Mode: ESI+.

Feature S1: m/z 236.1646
76.0309 3
91.0542 100 C7H7+
101.0595 8 C5H9O2+
136.1120 3
144.1019 32 C7H14NO2+ (loss of C7H8)
236.1645 83 C14H22NO2+ (precursor)
ID: Ion C14H22NO2+, likely [M]+ of C14H22NO2; structure open. Confidence 0.72. Retention 80 s.
Chance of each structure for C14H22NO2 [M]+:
C[N+](C)(CCCCC(=O)O)Cc1ccccc1 (in silico): 0.17
other: 0.83

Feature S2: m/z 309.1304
99.0441 1
196.1446 1
219.0640 3
234.0863 49 C11H15NaO4+•
235.0952 2
247.1323 1
251.1256 2 C12H20NaO4+ (loss of C2H2O2)
278.1145 2
279.1209 1
291.1230 1
291.1587 1
309.1316 100 C14H22NaO6+ (precursor)
ID: Ion C14H22NaO6+, likely [M+Na]+ of C14H22O6; structure open. Confidence 0.97. Retention 157 s.
Chance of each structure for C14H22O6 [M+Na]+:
COc1cc(CCCO)cc(OC)c1OC(CO)CO: 0.48
other: 0.52

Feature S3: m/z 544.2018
81.0334 10 C5H5O+
167.0699 35 C9H11O3+
181.0493 100 C9H9O4+
181.8490 5
239.2897 8
262.2397 7
325.0923 13 C15H17O8+
432.9164 6
ID: Ion C24H34NO13+, likely [M+NH4]+ of C24H30O13; structure open. Confidence 0.96. Retention 165 s.
Chance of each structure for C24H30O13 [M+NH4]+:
COc1cc(C(=O)OCC2OC(Oc3c(OC)cc(CO)cc3OC)C(O)C(O)C2O)cc(OC)c1O (in silico): 0.18
COc1cc(COC2OC(COC(=O)c3cc(OC)c(O)c(OC)c3)C(O)C(O)C2O)cc(OC)c1O (in silico): 0.03
other: 0.79

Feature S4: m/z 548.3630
87.0441 11 C4H7O2+
89.0597 100 C4H9O2+
93.0198 3
93.0267 2
103.0390 9 C4H7O3+
107.0705 3
131.0706 6 C6H11O3+
131.8239 3
133.0859 66 C6H13O3+
177.1118 25 C8H17O4+
203.1816 3
283.1743 4
302.8739 3
327.2003 3
503.3066 24 C22H47O12+ (loss of C2H7N)
548.3643 16 C24H54NO12+ (precursor)
ID: Ion C24H54NO12+, likely [M+NH4]+ of C24H50O12; structure open. Confidence 0.93. Retention 166 s.
Chance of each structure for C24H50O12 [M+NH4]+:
CCOCCOCCOCCOCCOCCOCCOCCOCCOCCOCCOCCO (in silico): 0.13
other: 0.87

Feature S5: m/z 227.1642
81.0701 3 C6H9+
85.0648 3 C5H9O+
93.0699 3 C7H9+
95.0855 3 C7H11+
97.0648 5 C6H9O+
99.0440 3
99.0804 8 C6H11O+
107.0855 6 C8H11+
109.1010 12 C8H13+
121.1012 3
123.0802 12 C8H11O+
125.0960 100 C8H13O+
127.0754 3 C7H11O2+
127.1117 3 C8H15O+
133.1012 6
149.1323 3
151.1118 22 C10H15O+ (loss of C3H8O2)
169.1225 3 C10H17O2+ (loss of C3H6O)
173.1322 4
191.1426 8 C13H19O+ (loss of 2 H2O)
209.1536 15 C13H21O2+ (loss of H2O)
227.1637 5 C13H23O3+ (precursor)
ID: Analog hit: 10-Hydroxydecanoic acid | O=C(O)CCCCCCCCCO | [M+H-H2O]+ | delta +56.0262 | +C3H4O. Ion formula C13H23O3+. The link is tentative. Retention 178 s.

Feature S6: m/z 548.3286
75.9489 4
87.0442 13 C4H7O2+
89.0597 100 C4H9O2+
90.0631 10
103.0387 5 C4H7O3+
103.0749 4 C5H11O2+
133.0859 53 C6H13O3+
177.1123 11 C8H17O4+
205.1077 5 C9H17O5+
273.0077 4 C6H9O12+
320.1198 4 C9H22NO11+
519.7129 4
ID: Ion C23H50NO13+, likely [M+NH4]+ of C23H46O13; structure open. Confidence 0.96. Retention 183 s.
Chance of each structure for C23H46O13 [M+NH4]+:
O=C(O)CCOCCOCCOCCOCCOCCOCCOCCOCCOCCOCCO: 0.20
COC(=O)COCCOCCOCCOCCOCCOCCOCCOCCOCCOCCO: 0.12
O=COCCOCCOCCOCCOCCOCCOCCOCCOCCOCCOCCO (in silico): 0.11
other: 0.57

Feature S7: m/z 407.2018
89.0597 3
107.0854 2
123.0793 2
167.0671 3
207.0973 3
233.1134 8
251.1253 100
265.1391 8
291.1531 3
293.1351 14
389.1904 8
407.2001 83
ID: No confident match or formula. Retention 219 s.

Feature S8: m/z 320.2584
91.0542 55 C7H7+
99.0441 2 C5H7O2+
113.0605 2
119.0855 47 C9H11+
125.0946 2
153.0491 2
200.1641 7 C11H22NO2+
228.1958 26 C13H26NO2+ (loss of C7H8)
302.1760 2
308.2075 2
320.2583 100 C20H34NO2+ (precursor)
ID: Ion C20H34NO2+, likely [M+H]+ of C20H33NO2; structure open. Confidence 0.71. Retention 235 s.

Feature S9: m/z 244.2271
85.1012 3 C6H13+
104.0705 25 C4H10NO2+
104.1069 1 C5H14NO+
185.1535 5 C11H21O2+ (loss of C3H9N)
244.2270 100 C14H30NO2+ (precursor)
ID: Composition C14H30NO2+; not identified further. Confidence 0.99. Retention 251 s.
Chance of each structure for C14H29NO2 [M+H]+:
CCCCCCCCC(C)NCCCC(=O)O: 0.05
decyl 4-aminobutanoate, CCCCCCCCCCOC(=O)CCCN: 0.05
other: 0.90

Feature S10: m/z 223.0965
81.0699 7 C6H9+
95.0492 5 C6H7O+
95.0856 5 C7H11+
109.0648 10 C7H9O+
120.8508 5
121.1013 7 C9H13+
149.0233 100 C8H5O3+ (loss of C4H10O)
165.1269 5
167.0705 14 C9H11O3+ (loss of C3H4O)
179.0011 6
196.8187 5
197.0120 18
205.1212 7
215.0222 6
ID: Ion C12H15O4+, likely [M+H]+ of C12H14O4; structure open. Likely class: Benzene and substituted derivatives. Confidence 0.93. Retention 257 s.
Chance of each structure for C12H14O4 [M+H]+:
Monobutyl phthalate, CCCCOC(=O)c1ccccc1C(=O)O: 0.39
Diethyl phthalate, CCOC(=O)c1ccccc1C(=O)OCC: 0.14
other: 0.47

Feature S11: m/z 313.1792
83.0854 4 C6H11+
95.0855 8 C7H11+
104.0231 5
107.0850 5 C8H11+
111.0806 4 C7H11O+
121.0645 4 C8H9O+
121.9563 4
145.0653 5 C10H9O+
145.1004 4 C11H13+
157.1006 6 C12H13+
159.0804 79 C11H11O+
183.1168 5 C14H15+
185.0959 44 C13H13O+
197.0960 5 C14H13O+
211.1113 7 C15H15O+
252.1501 8 C18H20O+•
267.1730 10
313.1794 100 C20H25O3+ (precursor)
ID: Composition C20H25O3+; not identified further. Likely class: Prenol lipids. Confidence 1.00. Retention 262 s.

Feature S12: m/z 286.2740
83.0493 3 C5H7O+
84.0808 1
101.0597 18 C5H9O2+
128.1067 1
146.1174 2 C7H16NO2+
186.2215 17 C12H28N+
286.2740 100 C17H36NO2+ (precursor)
ID: Ion C17H36NO2+, likely [M]+ of C17H36NO2; structure open. Confidence 0.87. Retention 264 s.
Chance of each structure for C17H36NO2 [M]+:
CCCCCCCCCC[N+](C)(C)CCCCC(=O)O (in silico): 0.19
other: 0.81

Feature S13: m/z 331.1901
85.1123 6
113.0962 6 C7H13O+
135.0800 8 C9H11O+
194.0613 7
203.1068 39 C13H15O2+
211.0753 8
285.1849 9 C19H25O2+ (loss of CH2O2)
288.9403 6
331.1891 100 C20H27O4+ (precursor)
ID: Composition C20H27O4+; not identified further. Confidence 0.98. Retention 276 s.
Chance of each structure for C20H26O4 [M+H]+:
COc1cc(C2(C(=O)O)CCCCC2)c(OC)c2c1C1CCC2C1: 0.11
CC(C)c1c(O)cc2c(c1O)C1CC3C(C)(C)CCCC23C(=O)O1: 0.04
other: 0.85

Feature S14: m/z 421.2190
107.0855 7 C8H11+
123.0415 6 C5H8NaO2+
211.0937 52 C9H16NaO4+
233.1148 93 C12H18NaO3+
251.1262 7 C12H20NaO4+
299.7965 6
358.2269 6
403.2817 56
421.2194 100 C21H34NaO7+ (precursor)
ID: Ion C21H34NaO7+, likely [M+Na]+ of C21H34O7; structure open. Confidence 0.92. Retention 276 s.

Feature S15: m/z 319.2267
91.0543 26 C7H7+
92.0575 11
93.0698 17 C7H9+
105.0697 13 C8H9+
107.0854 19 C8H11+
109.1011 32 C8H13+
123.1167 26 C9H15+
133.1010 21 C10H13+
147.1166 15 C11H15+
149.0959 24 C10H13O+
151.1114 37 C10H15O+
163.1116 21 C11H15O+
171.1169 14 C13H15+
173.1323 13 C13H17+
183.1736 18 C12H23O+
199.1482 15 C15H19+
217.1580 14 C15H21O+
245.2281 10
255.2106 94 C19H27+ (loss of CH2O2 + H2O)
273.2214 100 C19H29O+ (loss of CH2O2)
301.2153 39 C20H29O2+ (loss of H2O)
319.2262 51 C20H31O3+ (precursor)
ID: Composition C20H31O3+; not identified further. Confidence 1.00. Retention 285 s.

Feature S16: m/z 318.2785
81.0698 3
84.0807 6 C5H10N+
85.0647 3
91.0542 44 C7H7+
95.0853 4
109.1011 6 C8H13+
127.1116 11 C8H15O+
136.1119 2
183.1743 100 C12H23O+
226.2168 10 C14H28NO+ (loss of C7H8)
256.2628 2
318.2781 68 C21H36NO+ (precursor)
ID: Composition C21H36NO+; not identified further. Confidence 1.00. Retention 287 s.

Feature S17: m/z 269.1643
93.0699 2
99.1021 2
123.0798 2
133.1009 3
148.0755 100 C9H10NO+ (piece *C(=O)c1ccc(N(C)C)cc1)
167.1057 2
176.0953 3
180.9590 3
210.0926 3
230.2016 3
254.1411 17 C16H18N2O+•
269.1647 97 C17H21N2O+ (precursor)
ID: C17H20N2O, seen as [M+H]+; assigned to Michler`s ketone, CN(C)c1ccc(C(=O)c2ccc(N(C)C)cc2)cc1. Confidence 0.94. Retention 313 s.
Chance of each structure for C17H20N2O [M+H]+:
Michler`s ketone, CN(C)c1ccc(C(=O)c2ccc(N(C)C)cc2)cc1: 0.94
other: 0.06

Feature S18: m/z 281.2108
79.0544 16 C6H7+
81.0336 11 C5H5O+
81.0700 21 C6H9+
91.0541 12 C7H7+
93.0698 17 C7H9+
95.0492 18 C6H7O+
95.0857 21 C7H11+
97.1011 9 C7H13+
99.0804 31 C6H11O+
105.0700 9 C8H9+
107.0854 19 C8H11+
109.1010 26 C8H13+
119.0856 11 C9H11+
121.1012 8 C9H13+
135.1168 8 C10H15+
137.0959 22 C9H13O+
147.1170 11 C11H15+
149.0959 8 C10H13O+
151.1118 56 C10H15O+
165.1275 10 C11H17O+
263.2001 73 C17H27O2+ (loss of H2O)
281.2111 100 C17H29O3+ (precursor)
ID: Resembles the [M+H-H2O]+ spectrum of FA 18:3;O2 (m/z 293.2111); the precursor differs by -C. That gives C17H29O3+. The link is tentative. Retention 317 s.

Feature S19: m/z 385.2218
81.0701 8 C6H9+
83.0857 24 C6H11+
93.0698 9 C7H9+
95.0854 100 C7H11+
97.1011 38 C7H13+
107.0855 11 C8H11+
109.1011 15 C8H13+
111.0804 9 C7H11O+
125.0960 44 C8H13O+
135.0802 8 C9H11O+
159.1019 9 C8H15O3+
189.1119 29 C9H17O4+
227.1278 17 C12H19O4+
293.2108 22 C18H29O3+ (loss of C2H4O4)
383.7153 6
385.2213 45 C20H33O7+ (precursor)
ID: The ion is best explained as C20H33O7+. Retention 318 s.

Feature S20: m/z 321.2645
81.0700 3
85.1012 22 C6H13+
89.0597 100
95.0856 2
107.0703 5 C4H11O3+
107.0854 3
109.0648 2
133.0857 25
151.0964 4
177.1122 4
195.1223 11 C8H19O5+
321.2669 2 C17H37O5+ (precursor)
ID: Ion C17H37O5+, likely [M+H]+ of C17H36O5; structure open. Confidence 0.99. Retention 331 s.
Chance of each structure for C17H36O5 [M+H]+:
2-[2-[2-(2-nonoxyethoxy)ethoxy]ethoxy]ethanol, CCCCCCCCCOCCOCCOCCOCCO: 0.49
2-[2-[2-[2-(7-methyloctoxy)ethoxy]ethoxy]ethoxy]ethanol, CC(C)CCCCCCOCCOCCOCCOCCO: 0.04
2-[2-[2-[2-(2-methyloctoxy)ethoxy]ethoxy]ethoxy]ethanol, CCCCCCC(C)COCCOCCOCCOCCO: 0.04
2-[2-[2-[2-(3-methyloctoxy)ethoxy]ethoxy]ethoxy]ethanol, CCCCCC(C)CCOCCOCCOCCOCCO: 0.04
2-[2-[2-[2-(6-methyloctoxy)ethoxy]ethoxy]ethoxy]ethanol, CCC(C)CCCCCOCCOCCOCCOCCO: 0.03
other: 0.36

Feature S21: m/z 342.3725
83.0856 18 C6H11+
97.1011 10 C7H13+
186.2215 40 C12H28N+
342.3728 100 C22H48NO+ (precursor)
ID: Composition C22H48NO+; not identified further. Confidence 1.00. Retention 346 s.

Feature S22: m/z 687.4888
85.1012 18 C6H13+
87.0441 9 C4H7O2+
89.0597 100 C4H9O2+
117.0906 6 C6H13O2+
133.0857 35 C6H13O3+
142.9607 3
177.1120 7 C8H17O4+
288.1373 3
502.4469 3
ID: Ion C34H71O13+, likely [M+H]+ of C34H70O13; structure open. Confidence 0.93. Retention 352 s.
Chance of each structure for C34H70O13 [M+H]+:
CCCCCCCCCCOCCOCCOCCOCCOCCOCCOCCOCCOCCOCCOCCOCCO: 0.48
other: 0.52

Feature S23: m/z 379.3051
83.0856 3
85.1012 27 C6H13+
87.0440 2
89.0597 100 C4H9O2+
107.0702 2
133.0858 37 C6H13O3+
151.0966 3
177.1119 6 C8H17O4+
229.2160 2
239.1487 7 C10H23O6+
379.3053 4 C20H43O6+ (precursor)
ID: Composition C20H43O6+; not identified further. Likely class: Organooxygen compounds. Confidence 1.00. Retention 353 s.

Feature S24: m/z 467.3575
83.0855 3
85.1011 26 C6H13+
87.0438 5 C4H7O2+
89.0597 100 C4H9O2+
95.0855 4
98.9839 3
99.1168 3
107.0698 2
109.1009 2
117.0909 5 C6H13O2+
133.0858 41 C6H13O3+
155.0102 6
177.1119 9 C8H17O4+
185.1888 3
229.2173 2
313.2726 16
405.6883 2
ID: Ion C24H51O8+, likely [M+H]+ of C24H50O8; structure open. Confidence 0.97. Retention 354 s.
Chance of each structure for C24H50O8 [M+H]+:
CCCCCCCCCCOCCOCCOCCOCCOCCOCCOCCO: 0.47
other: 0.53

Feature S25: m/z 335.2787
83.0857 3 C6H11+
85.1012 26
89.0597 100
107.0701 4 C4H11O3+
133.0858 25
151.0963 4 C6H15O4+
177.1118 4
195.1223 11 C8H19O5+
335.2785 6 C18H39O5+ (precursor)
ID: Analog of Tetraethyleneglycol monobutyl ether (CCCCOCCOCCOCCOCCO); mass difference +84.0939, +C6H12. Ion C18H39O5+, neutral C18H38O5. Treat the relationship as a lead only. Retention 354 s.

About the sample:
Study organism: Homo sapiens
Mass spectrometer: Q Exactive
Preparation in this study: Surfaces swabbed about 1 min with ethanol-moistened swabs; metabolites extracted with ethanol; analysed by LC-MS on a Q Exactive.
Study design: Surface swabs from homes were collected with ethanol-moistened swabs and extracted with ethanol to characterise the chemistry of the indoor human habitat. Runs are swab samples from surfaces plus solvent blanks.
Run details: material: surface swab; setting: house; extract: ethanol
Study: Homechem LCMS data
Repository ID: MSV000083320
